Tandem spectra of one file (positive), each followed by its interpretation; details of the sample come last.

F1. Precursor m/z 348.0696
strong (>30%): 136.0614 [C5H6N5+] 169.0482
medium (5-30%): 85.0287 [C4H5O2+] 98.9844 [H4O4P+] 125.0592 137.0462 [C5H5N4O+] 148.0603 [C5H10NO4+] 151.0387 152.0566 [C5H6N5O+]
weak (<5%): 72.9195 97.0288 111.0437 [C6H7O2+] 127.0387 [C6H7O3+] 137.0660 156.8562 198.8127 211.8136 315.1689
Annotation?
C10H15N5O7P+; most likely C10H14N5O7P as [M+H]+. No structure assigned. Likely class: Purine nucleotides. Observed at 192 s.
Chance of each structure for C10H14N5O7P [M+H]+: adenosine 5'-monophosphate, Nc1ncnc2c1ncn2C1OC(COP(=O)(O)O)C(O)C1O 0.16 | 3'-AMP, Nc1ncnc2c1ncn2C1OC(CO)C(OP(=O)(O)O)C1O 0.09 | 2'-Adenylic acid, Nc1ncnc2c1ncn2C1OC(CO)C(O)C1OP(=O)(O)O 0.09 | something else 0.66

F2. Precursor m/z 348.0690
strong (>30%): 136.0615 [C5H6N5+]
medium (5-30%): 137.0459 [C5H5N4O+] 152.0568 [C5H6N5O+] 169.0493
weak (<5%): 85.0286 97.0288 98.9842 [H4O4P+] 101.9528 125.0598 127.0401 130.0499 [C5H8NO3+] 148.8155 175.1188 185.0809 201.7901 219.9674 237.8205 269.8089
Which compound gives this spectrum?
C10H15N5O7P+; most likely C10H14N5O7P as [M+H]+. No structure assigned. Observed at 206 s.
Chance of each structure for C10H14N5O7P [M+H]+: adenosine 5'-monophosphate, Nc1ncnc2c1ncn2C1OC(COP(=O)(O)O)C(O)C1O 0.16 | 3'-AMP, Nc1ncnc2c1ncn2C1OC(CO)C(OP(=O)(O)O)C1O 0.09 | 2'-Adenylic acid, Nc1ncnc2c1ncn2C1OC(CO)C(O)C1OP(=O)(O)O 0.09 | something else 0.66

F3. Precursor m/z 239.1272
strong (>30%): 59.0498 [C3H7O+] 105.0335 [C7H5O+] 163.0748 [C10H11O2+ (C3H8O2 lost)]
medium (5-30%): 89.0601 [C4H9O2+] 91.0544 [C7H7+] 101.0599 [C5H9O2+] 103.0755 [C5H11O2+] 111.0441 [C6H7O2+] 112.0473 129.0549 [C6H9O3+] 193.9298 203.0908
weak (<5%): 83.0493 106.0369 119.0855 149.0229 170.9129 221.0841
Best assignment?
C13H19O4+; most likely C13H18O4 as [M+H]+. No structure assigned. Observed at 206 s.
Chance of each structure for C13H18O4 [M+H]+: 2-[2-(2-methoxyethoxy)ethoxy]-1-phenylethanone, COCCOCCOCC(=O)c1ccccc1 0.14 | 1-(2-hydroxypropoxy)propan-2-yl benzoate, CC(O)COCC(C)OC(=O)c1ccccc1 0.09 | something else 0.77

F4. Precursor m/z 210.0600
strong (>30%): 129.0179 [C5H5O4+ (CH7NO3 lost)] 139.0021
medium (5-30%): 111.0076 [C5H3O3+ (CH9NO4 lost)] 147.0283 [C5H7O5+ (CH5NO2 lost)] 149.0591 157.0126 [C6H5O5+ (2 H2O + NH3 lost)] 175.0233 [C6H7O6+ (H2O + NH3 lost)]
weak (<5%): 59.0496 68.9976 [C3HO2+] 105.0337
Best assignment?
[M+NH4]+, C6H8O7, O=C(O)CC(O)(CC(=O)O)C(=O)O, Citric acid [level 2]. Observed at 202 s.

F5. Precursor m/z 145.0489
strong (>30%): 69.0340 [C4H5O+ (C2H4O3 lost)] 85.0287 [C4H5O2+ (C2H4O2 lost)] 97.0285 [C5H5O2+ (CH4O2 lost)] 99.0442 [C5H7O2+ (CH2O2 lost)]
medium (5-30%): 55.0185 [C3H3O+ (C3H6O3 lost)] 57.0341 [C3H5O+ (C3H4O3 lost)] 61.0288 [C2H5O2+ (C4H4O2 lost)] 71.0496 [C4H7O+ (C2H2O3 lost)] 72.0812 81.0338 [C5H5O+ (CH2O2 + H2O lost)] 81.0702 100.1121 103.9557 109.0285 [C6H5O2+ (2 H2O lost)] 122.0192 127.0387 [C6H7O3+ (H2O lost)] 145.0491 [C6H9O4+ precursor]
weak (<5%): 73.0288 [C3H5O2+ (C3H4O2 lost)]
Best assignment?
Composition C6H9O4+; not identified further. Observed at 202 s.

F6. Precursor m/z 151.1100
strong (>30%): 73.0653 [C4H9O+ (C6H6 lost)] 89.0600 93.0701 [C7H9+ (C3H6O lost)] 107.0855 [C8H11+ (C2H4O lost)] 109.0648 [C7H9O+ (C3H6 lost)] 135.1012 151.1113 [C10H15O+ precursor]
medium (5-30%): 59.0498 [C3H7O+ (C7H8 lost)] 81.0703 [C6H9+ (C4H6O lost)] 91.0545 [C7H7+ (C3H8O lost)] 95.0856 [C7H11+ (C3H4O lost)] 105.0699 [C8H9+ (C2H6O lost)] 109.1011 [C8H13+ (C2H2O lost)] 110.0600 117.0907 123.0801 [C8H11O+ (C2H4 lost)] 123.1169 [C9H15+ (CO lost)] 133.1006 [C10H13+ (H2O lost)]
Best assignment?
Composition C10H15O+; not identified further. Observed at 229 s.

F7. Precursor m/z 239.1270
strong (>30%): 59.0498 [C3H7O+] 105.0336 [C7H5O+] 163.0751 [C10H11O2+ (C3H8O2 lost)]
medium (5-30%): 89.0602 [C4H9O2+] 91.0544 [C7H7+] 101.0602 [C5H9O2+] 103.0755 [C5H11O2+] 106.0373 133.0851 [C6H13O3+] 149.0237 164.0797 221.0829
weak (<5%): 119.0850 [C9H11+] 123.0803 [C8H11O+] 155.8807 177.0546 [C10H9O3+ (C3H10O lost)] 203.0919 214.9117
Identity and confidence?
C13H19O4+; most likely C13H18O4 as [M+H]+. No structure assigned. Observed at 216 s.
Chance of each structure for C13H18O4 [M+H]+: 2-[2-(2-methoxyethoxy)ethoxy]-1-phenylethanone, COCCOCCOCC(=O)c1ccccc1 0.14 | 1-(2-hydroxypropoxy)propan-2-yl benzoate, CC(O)COCC(C)OC(=O)c1ccccc1 0.09 | something else 0.77

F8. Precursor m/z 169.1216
strong (>30%): 81.0702 [C6H9+ (C4H8O2 lost)] 93.0701 [C7H9+ (C3H8O2 lost)] 107.0856 [C8H11+ (C2H6O2 lost)] 109.0647 [C7H9O+ (C3H8O lost)] 109.1011 [C8H13+ (C2H4O2 lost)] 123.0804 [C8H11O+ (C2H6O lost)] 123.1165 [C9H15+ (CH2O2 lost)] 133.1009 [C10H13+ (2 H2O lost)] 151.1109 [C10H15O+ (H2O lost)]
medium (5-30%): 67.0547 [C5H7+] 79.0545 [C6H7+ (C4H10O2 lost)] 91.0544 [C7H7+ (C3H10O2 lost)] 95.0856 [C7H11+ (C3H6O2 lost)] 105.0698 [C8H9+ (C2H8O2 lost)] 111.0439 [C6H7O2+ (C4H10 lost)] 111.0802 [C7H11O+ (C3H6O lost)] 151.0753 169.1217 [C10H17O2+ precursor]
What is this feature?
C10H17O2+; most likely C10H16O2 as [M+H]+. No structure assigned. Observed at 219 s.

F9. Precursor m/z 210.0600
strong (>30%): 129.0180 [C5H5O4+ (CH7NO3 lost)] 139.0022
medium (5-30%): 111.0077 [C5H3O3+ (CH9NO4 lost)] 147.0283 [C5H7O5+ (CH5NO2 lost)] 149.0591 157.0127 [C6H5O5+ (2 H2O + NH3 lost)]
weak (<5%): 59.0497 68.9977 [C3HO2+] 105.0338 130.0217 175.0236 [C6H7O6+ (H2O + NH3 lost)]
What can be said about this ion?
C6H8O7, seen as [M+NH4]+. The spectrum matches Citric acid, O=C(O)CC(O)(CC(=O)O)C(=O)O (MSI level 2). Observed at 213 s.

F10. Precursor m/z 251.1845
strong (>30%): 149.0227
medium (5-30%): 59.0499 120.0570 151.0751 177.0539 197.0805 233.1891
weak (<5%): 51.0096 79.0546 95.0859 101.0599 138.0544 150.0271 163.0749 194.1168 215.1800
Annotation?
No annotation. Observed at 197 s.

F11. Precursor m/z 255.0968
strong (>30%): 123.0552 [C6H7N2O+]
medium (5-30%): 70.0655 [C4H8N+] 163.0753 [C10H11O2+ (CH4N2O3 lost)]
weak (<5%): 69.0705 73.0289 105.0334 113.9409
Annotation?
Composition C11H15N2O5+; not identified further. Observed at 207 s.

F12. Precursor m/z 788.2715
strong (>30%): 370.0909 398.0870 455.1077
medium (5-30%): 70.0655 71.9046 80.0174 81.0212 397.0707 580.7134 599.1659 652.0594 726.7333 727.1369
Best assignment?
Not annotated. Observed at 209 s.

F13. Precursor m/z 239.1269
strong (>30%): 59.0498 [C3H7O+] 101.0600 [C5H9O2+] 105.0336 [C7H5O+] 111.0442 [C6H7O2+] 163.0748 [C10H11O2+ (C3H8O2 lost)] 203.0908
medium (5-30%): 81.0706 [C6H9+] 87.0444 [C4H7O2+] 91.0547 [C7H7+] 103.0757 [C5H11O2+] 119.0854 [C9H11+] 129.0546 [C6H9O3+] 149.0235 204.0943
weak (<5%): 83.0495 [C5H7O+] 89.0599 [C4H9O2+] 170.9138 193.1581
Which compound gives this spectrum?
C13H19O4+; most likely C13H18O4 as [M+H]+. No structure assigned. Observed at 195 s.
Chance of each structure for C13H18O4 [M+H]+: 2-[2-(2-methoxyethoxy)ethoxy]-1-phenylethanone, COCCOCCOCC(=O)c1ccccc1 0.14 | 1-(2-hydroxypropoxy)propan-2-yl benzoate, CC(O)COCC(C)OC(=O)c1ccccc1 0.09 | something else 0.77

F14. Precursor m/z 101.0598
strong (>30%): 55.0550 [C4H7+ (CH2O2 lost)] 59.0498 [C3H7O+ (C2H2O lost)] 83.0496 [C5H7O+ (H2O lost)] 101.0600 [C5H9O2+ precursor]
medium (5-30%): 56.9653 74.0606 74.0968 85.0286 [C4H5O2+ (CH4 lost)]
weak (<5%): 53.0392 [C4H5+ (CH4O2 lost)] 55.0184 57.0340 57.0704 58.0659 60.0449 73.0288 73.0653 90.0248
Identity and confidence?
C5H9O2+; most likely C5H8O2 as [M+H]+. No structure assigned. Observed at 214 s.
Chance of each structure for C5H8O2 [M+H]+: Acetylacetone, CC(=O)CC(C)=O 0.35 | 4-Oxopentanal, CC(=O)CCC=O 0.10 | Glutaraldehyde, O=CCCCC=O 0.09 | something else 0.46

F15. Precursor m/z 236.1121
strong (>30%): 101.0600 [C5H9O2+] 159.0649 [C7H11O4+ (C2H7NO2 lost)]
medium (5-30%): 57.0340 [C3H5O+] 59.0497 [C3H7O+] 61.9008 72.9192 86.0967 95.0857 [C7H11+] 107.0859 [C8H11+] 113.0597 [C6H9O2+] 132.9878 133.1003 137.9489 148.8234 155.0710 [C8H11O3+ (CH7NO3 lost)] 217.1949 226.0116
Identity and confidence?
Composition C9H18NO6+; not identified further. Observed at 200 s.
Chance of each structure for C9H14O6 [M+NH4]+: triacetin, CC(=O)OCC(COC(C)=O)OC(C)=O 0.39 | something else 0.61

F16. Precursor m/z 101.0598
strong (>30%): 55.0549 [C4H7+ (CH2O2 lost)] 59.0498 [C3H7O+ (C2H2O lost)] 83.0495 [C5H7O+ (H2O lost)] 101.0598 [C5H9O2+ precursor]
medium (5-30%): 56.9653 73.0288 [C3H5O2+ (C2H4 lost)] 74.0604 74.0969 85.0287 [C4H5O2+ (CH4 lost)]
weak (<5%): 53.0392 55.0185 56.0501 57.0343 57.0704 60.0449 73.0651 84.0444 84.9600
Which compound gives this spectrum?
C5H9O2+; most likely C5H8O2 as [M+H]+. No structure assigned. Observed at 203 s.
Chance of each structure for C5H8O2 [M+H]+: Acetylacetone, CC(=O)CC(C)=O 0.19 | 4-Oxopentanal, CC(=O)CCC=O 0.10 | Glutaraldehyde, O=CCCCC=O 0.09 | something else 0.62

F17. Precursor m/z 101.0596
strong (>30%): 55.0549 [C4H7+ (CH2O2 lost)] 59.0498 [C3H7O+ (C2H2O lost)] 83.0495 [C5H7O+ (H2O lost)] 101.0598 [C5H9O2+ precursor]
medium (5-30%): 56.9653 74.0605 74.0968
weak (<5%): 53.0392 [C4H5+ (CH4O2 lost)] 57.0705 60.0449 73.0653 [C4H9O+ (CO lost)] 79.0185 84.0450 85.0287 [C4H5O2+ (CH4 lost)]
Annotation?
Composition C5H9O2+; not identified further. Observed at 224 s.

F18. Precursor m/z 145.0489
strong (>30%): 69.0340 [C4H5O+ (C2H4O3 lost)] 85.0287 [C4H5O2+ (C2H4O2 lost)] 97.0285 [C5H5O2+ (CH4O2 lost)] 99.0442 [C5H7O2+ (CH2O2 lost)]
medium (5-30%): 55.0184 [C3H3O+ (C3H6O3 lost)] 57.0341 [C3H5O+ (C3H4O3 lost)] 61.0289 [C2H5O2+ (C4H4O2 lost)] 71.0497 [C4H7O+ (C2H2O3 lost)] 72.0813 81.0339 [C5H5O+ (CH2O2 + H2O lost)] 81.0704 83.0132 [C4H3O2+ (C2H6O2 lost)] 100.1122 103.9558 109.0286 [C6H5O2+ (2 H2O lost)] 122.0195 127.0387 [C6H7O3+ (H2O lost)] 145.0494 [C6H9O4+ precursor]
What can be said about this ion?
Composition C6H9O4+; not identified further. Observed at 224 s.

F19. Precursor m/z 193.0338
strong (>30%): 111.0077 [C5H3O3+ (CH6O4 lost)] 129.0180 [C5H5O4+ (CH2O2 + H2O lost)] 139.0023 157.0127 [C6H5O5+ (2 H2O lost)]
medium (5-30%): 59.0499 68.9977 [C3HO2+] 111.0804 119.0493 120.0810 129.0912 164.9845 175.0497
weak (<5%): 95.0862 103.0391 140.0059 146.0594 158.0158 175.1474
What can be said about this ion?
Level 3: C6H8O7 | [M+H]+ | Citric acid or isomer | O=C(O)CC(O)(CC(=O)O)C(=O)O. Observed at 194 s.

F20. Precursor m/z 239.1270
strong (>30%): 59.0498 [C3H7O+] 105.0336 [C7H5O+] 163.0748 [C10H11O2+ (C3H8O2 lost)]
medium (5-30%): 89.0599 [C4H9O2+] 91.0545 [C7H7+] 103.0756 [C5H11O2+] 149.0235
weak (<5%): 72.9207 81.0704 95.0860 [C7H11+] 101.0600 109.1013 113.9396 119.0858 [C9H11+] 149.0601 161.1326 [C12H17+ (CH2O4 lost)] 216.2615 221.1262
What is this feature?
C13H19O4+; most likely C13H18O4 as [M+H]+. No structure assigned. Observed at 227 s.
Chance of each structure for C13H18O4 [M+H]+: 2-[2-(2-methoxyethoxy)ethoxy]-1-phenylethanone, COCCOCCOCC(=O)c1ccccc1 0.14 | 1-(2-hydroxypropoxy)propan-2-yl benzoate, CC(O)COCC(C)OC(=O)c1ccccc1 0.09 | something else 0.77

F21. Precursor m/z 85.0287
strong (>30%): 85.0288 [C4H5O2+ precursor]
medium (5-30%): 55.0185 [C3H3O+ (CH2O lost)] 56.9655 57.0342 [C3H5O+ (CO lost)]
weak (<5%): 67.0170 [C4H3O+ (H2O lost)] 67.0547
Which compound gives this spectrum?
Composition C4H5O2+; not identified further. Observed at 230 s.

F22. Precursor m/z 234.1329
strong (>30%): 90.0553 [C3H8NO2+] 173.0806 [C8H13O4+ (C2H7NO lost)] 198.1121 [C10H16NO3+ (2 H2O lost)] 216.1221 [C10H18NO4+ (H2O lost)] 217.1063 [C10H17O5+ (NH3 lost)]
medium (5-30%): 69.0704 [C5H9+] 72.0449 [C3H6NO+] 81.0701 [C6H9+] 109.0650 [C7H9O+] 111.0443 [C6H7O2+] 111.1168 [C8H15+] 113.9636 138.0913 [C8H12NO+ (C2H8O4 lost)] 155.0701 [C8H11O3+ (C2H9NO2 lost)] 181.0860 [C10H13O3+ (2 H2O + NH3 lost)] 199.0963 [C10H15O4+ (H2O + NH3 lost)] 207.0313 234.1331 [C10H20NO5+ precursor]
Identity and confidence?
C10H20NO5+; most likely C10H19NO5 as [M+H]+. No structure assigned. Observed at 227 s.

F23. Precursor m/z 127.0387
strong (>30%): 69.0340 [C4H5O+ (C2H2O2 lost)] 81.0338 [C5H5O+ (CH2O2 lost)] 98.9843 109.0284 [C6H5O2+ (H2O lost)] 127.0387 [C6H7O3+ precursor]
medium (5-30%): 67.0547 81.0702 97.0286 [C5H5O2+ (CH2O lost)] 109.1011
weak (<5%): 53.0393 69.0703 71.0496 79.0546 82.0654 85.0651 99.0441 109.0646 110.0317
What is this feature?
Composition C6H7O3+; not identified further. Observed at 200 s.

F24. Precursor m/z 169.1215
strong (>30%): 81.0703 [C6H9+ (C4H8O2 lost)] 93.0701 [C7H9+ (C3H8O2 lost)] 107.0856 [C8H11+ (C2H6O2 lost)] 109.0646 [C7H9O+ (C3H8O lost)] 109.1012 [C8H13+ (C2H4O2 lost)] 123.1168 [C9H15+ (CH2O2 lost)] 133.1008 [C10H13+ (2 H2O lost)]
medium (5-30%): 67.0548 [C5H7+] 91.0544 [C7H7+ (C3H10O2 lost)] 95.0858 [C7H11+ (C3H6O2 lost)] 105.0700 [C8H9+ (C2H8O2 lost)] 111.0442 [C6H7O2+ (C4H10 lost)] 111.0807 [C7H11O+ (C3H6O lost)] 123.0806 [C8H11O+ (C2H6O lost)] 125.0595 [C7H9O2+ (C3H8 lost)] 151.0751 151.1115 [C10H15O+ (H2O lost)] 169.1217 [C10H17O2+ precursor]
Which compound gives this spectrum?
C10H17O2+; most likely C10H16O2 as [M+H]+. No structure assigned. Observed at 197 s.

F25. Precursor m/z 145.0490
strong (>30%): 69.0340 [C4H5O+ (C2H4O3 lost)] 85.0287 [C4H5O2+ (C2H4O2 lost)] 97.0285 [C5H5O2+ (CH4O2 lost)] 99.0442 [C5H7O2+ (CH2O2 lost)]
medium (5-30%): 55.0186 [C3H3O+ (C3H6O3 lost)] 57.0341 [C3H5O+ (C3H4O3 lost)] 61.0291 [C2H5O2+ (C4H4O2 lost)] 71.0497 [C4H7O+ (C2H2O3 lost)] 72.0811 81.0338 [C5H5O+ (CH2O2 + H2O lost)] 81.0703 100.1122 109.0283 [C6H5O2+ (2 H2O lost)] 122.0191 127.0389 [C6H7O3+ (H2O lost)] 145.0492 [C6H9O4+ precursor]
weak (<5%): 83.0131 [C4H3O2+ (C2H6O2 lost)] 121.9661
Annotation?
Composition C6H9O4+; not identified further. Observed at 213 s.

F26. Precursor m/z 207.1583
strong (>30%): 73.0653 [C4H9O+]
medium (5-30%): 59.0499 [C3H7O+] 72.9376 87.0445 [C4H7O2+] 90.9479 137.0594
weak (<5%): 95.0857 103.0393 107.0855 111.0440 116.9635 125.0594 135.0800 160.9882 178.9998 184.9689 189.0726 189.1636
What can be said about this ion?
C10H23O4+; most likely C10H22O4 as [M+H]+. No structure assigned. Likely class: Organooxygen compounds. Observed at 209 s.
Chance of each structure for C10H22O4 [M+H]+: COCC(C)OCC(C)OCC(C)O 0.42 | 2-[2-(2-methoxypropoxy)propoxy]propan-1-ol, COC(C)COC(C)COC(C)CO 0.08 | 1-[2-(2-methoxypropoxy)propoxy]propan-2-ol, COC(C)COC(C)COCC(C)O 0.04 | 1-[2-(1-methoxypropan-2-yloxy)propoxy]propan-2-ol, COCC(C)OC(C)COCC(C)O 0.03 | 1-[1-(2-methoxypropoxy)propan-2-yloxy]propan-2-ol, COC(C)COCC(C)OCC(C)O 0.03 | something else 0.40

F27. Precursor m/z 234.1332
strong (>30%): 90.0552 [C3H8NO2+] 155.0697 [C8H11O3+ (C2H9NO2 lost)] 173.0802 [C8H13O4+ (C2H7NO lost)] 198.1117 [C10H16NO3+ (2 H2O lost)] 217.1062 [C10H17O5+ (NH3 lost)]
medium (5-30%): 69.0704 [C5H9+] 72.0448 [C3H6NO+] 81.0700 [C6H9+] 101.0600 [C5H9O2+] 111.0441 [C6H7O2+] 111.1168 [C8H15+] 153.0906 [C9H13O2+ (CH7NO3 lost)] 181.0855 [C10H13O3+ (2 H2O + NH3 lost)] 193.9303 199.0967 [C10H15O4+ (H2O + NH3 lost)] 207.0302 216.1235 [C10H18NO4+ (H2O lost)] 217.0288
Annotation?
C10H20NO5+; most likely C10H19NO5 as [M+H]+. No structure assigned. Observed at 204 s.

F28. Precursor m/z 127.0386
strong (>30%): 69.0340 [C4H5O+ (C2H2O2 lost)] 81.0339 [C5H5O+ (CH2O2 lost)] 109.0284 [C6H5O2+ (H2O lost)]
medium (5-30%): 67.0547 71.0496 [C4H7O+ (C2O2 lost)] 81.0702 97.0286 [C5H5O2+ (CH2O lost)] 98.9843 109.1012 127.0387 [C6H7O3+ precursor]
weak (<5%): 53.0393 [C4H5+ (C2H2O3 lost)] 69.0704 79.0545 82.0656 85.0652 99.0441 [C5H7O2+ (CO lost)] 109.0648 110.0316
Annotation?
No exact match. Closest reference: 3,4-dihydroxyphenylglycol, OCC(O)c1ccc(O)c(O)c1 ([M+H-H2O]+ 153.0546), shifted by -26.0157 (-C2H2). That gives C6H7O3+. Treat the relationship as a lead only. Co-elutes with F25, which gives this ion as a fragment: possibly formed in the source. Observed at 211 s.

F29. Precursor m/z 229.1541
strong (>30%): 100.1122 [C6H14N+] 113.9636 130.0496 [C5H8NO3+ (C6H13N lost)] 212.1278 [C11H18NO3+ (NH3 lost)]
medium (5-30%): 74.0153 81.0703 [C6H9+] 83.0862 [C6H11+] 84.0448 [C4H6NO+] 95.0858 [C7H11+] 105.0335 [C7H5O+] 107.0858 [C8H11+] 109.0646 [C7H9O+] 123.0802 [C8H11O+] 149.0589 151.0389 183.1493 [C10H19N2O+ (CH2O2 lost)] 193.2495 229.1571 [C11H21N2O3+ precursor]
Best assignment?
C11H21N2O3+; most likely C11H20N2O3 as [M+H]+. No structure assigned. Observed at 230 s.
Chance of each structure for C11H20N2O3 [M+H]+: 2-amino-5-(cyclohexylamino)-5-oxopentanoic acid, NC(CCC(=O)NC1CCCCC1)C(=O)O 0.39 | C=CCCCCNC(=O)CCC(N)C(=O)O (in silico) 0.04 | something else 0.57

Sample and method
The study covers: Bacteria, Fungi
Instrument: Q Exactive Plus
Preparation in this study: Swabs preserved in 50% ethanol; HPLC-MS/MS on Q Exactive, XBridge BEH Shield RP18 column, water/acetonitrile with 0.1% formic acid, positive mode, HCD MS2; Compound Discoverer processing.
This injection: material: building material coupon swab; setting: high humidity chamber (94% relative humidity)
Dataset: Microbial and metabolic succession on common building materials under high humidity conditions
Keywords: metabolomics, built environment
